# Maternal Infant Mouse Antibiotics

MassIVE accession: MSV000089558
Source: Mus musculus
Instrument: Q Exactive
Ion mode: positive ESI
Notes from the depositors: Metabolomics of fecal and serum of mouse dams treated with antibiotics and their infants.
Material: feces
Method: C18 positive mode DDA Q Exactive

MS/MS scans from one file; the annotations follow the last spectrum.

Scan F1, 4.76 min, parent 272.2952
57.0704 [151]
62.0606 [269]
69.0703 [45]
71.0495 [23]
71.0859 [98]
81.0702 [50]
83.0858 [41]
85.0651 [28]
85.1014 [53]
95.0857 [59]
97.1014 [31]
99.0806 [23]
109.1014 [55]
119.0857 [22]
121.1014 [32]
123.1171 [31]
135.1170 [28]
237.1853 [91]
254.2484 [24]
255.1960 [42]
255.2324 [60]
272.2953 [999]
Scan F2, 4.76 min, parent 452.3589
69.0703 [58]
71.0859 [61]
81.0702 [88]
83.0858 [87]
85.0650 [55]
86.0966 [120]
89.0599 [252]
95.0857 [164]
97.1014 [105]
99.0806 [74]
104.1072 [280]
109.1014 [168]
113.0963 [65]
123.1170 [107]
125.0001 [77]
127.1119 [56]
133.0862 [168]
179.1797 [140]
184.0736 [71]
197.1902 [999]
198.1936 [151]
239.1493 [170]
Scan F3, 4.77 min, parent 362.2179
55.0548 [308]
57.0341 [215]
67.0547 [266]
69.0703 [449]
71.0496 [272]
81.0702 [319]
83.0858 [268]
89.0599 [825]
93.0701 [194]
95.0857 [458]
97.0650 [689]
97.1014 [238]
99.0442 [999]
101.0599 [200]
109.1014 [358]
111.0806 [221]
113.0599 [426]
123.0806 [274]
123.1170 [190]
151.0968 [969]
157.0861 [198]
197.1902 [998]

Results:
F1 (272.2952): Ion C17H38NO+, likely [M+H]+ of C17H37NO; structure open.
Annotated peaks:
- m/z 57.0704 C4H9+
- m/z 62.0606 C2H8NO+
- m/z 69.0703 C5H9+
- m/z 71.0495 C4H7O+
- m/z 71.0859 C5H11+
- m/z 81.0702 C6H9+
- m/z 83.0858 C6H11+
- m/z 85.0651 C5H9O+
- m/z 85.1014 C6H13+
- m/z 95.0857 C7H11+
- m/z 97.1014 C7H13+
- m/z 99.0806 C6H11O+
- m/z 109.1014 C8H13+
- m/z 123.1171 C9H15+
- m/z 272.2953 precursor
F2 (452.3589): The ion is C23H50NO7+.
Annotated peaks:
- m/z 69.0703 C5H9+
- m/z 71.0859 C5H11+
- m/z 81.0702 C6H9+
- m/z 83.0858 C6H11+
- m/z 85.0650 C5H9O+
- m/z 89.0599 C4H9O2+
- m/z 95.0857 C7H11+
- m/z 97.1014 C7H13+
- m/z 99.0806 C6H11O+
- m/z 109.1014 C8H13+
- m/z 113.0963 C7H13O+
- m/z 123.1170 C9H15+
- m/z 127.1119 C8H15O+
- m/z 133.0862 C6H13O3+
- m/z 179.1797 C13H23+
- m/z 197.1902 C13H25O+
- m/z 239.1493 C10H23O6+
F3 (362.2179): Tentative composition C17H32NO7+.
Annotated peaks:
- m/z 55.0548 C4H7+
- m/z 57.0341 C3H5O+
- m/z 67.0547 C5H7+
- m/z 69.0703 C5H9+
- m/z 71.0496 C4H7O+
- m/z 81.0702 C6H9+
- m/z 83.0858 C6H11+
- m/z 89.0599 C4H9O2+
- m/z 93.0701 C7H9+
- m/z 95.0857 C7H11+
- m/z 97.0650 C6H9O+
- m/z 97.1014 C7H13+
- m/z 99.0442 C5H7O2+
- m/z 101.0599 C5H9O2+
- m/z 109.1014 C8H13+
- m/z 111.0806 C7H11O+
- m/z 113.0599 C6H9O2+
- m/z 123.0806 C8H11O+
- m/z 123.1170 C9H15+
- m/z 151.0968 C6H15O4+
- m/z 157.0861 C8H13O3+
- m/z 197.1902 C13H25O+
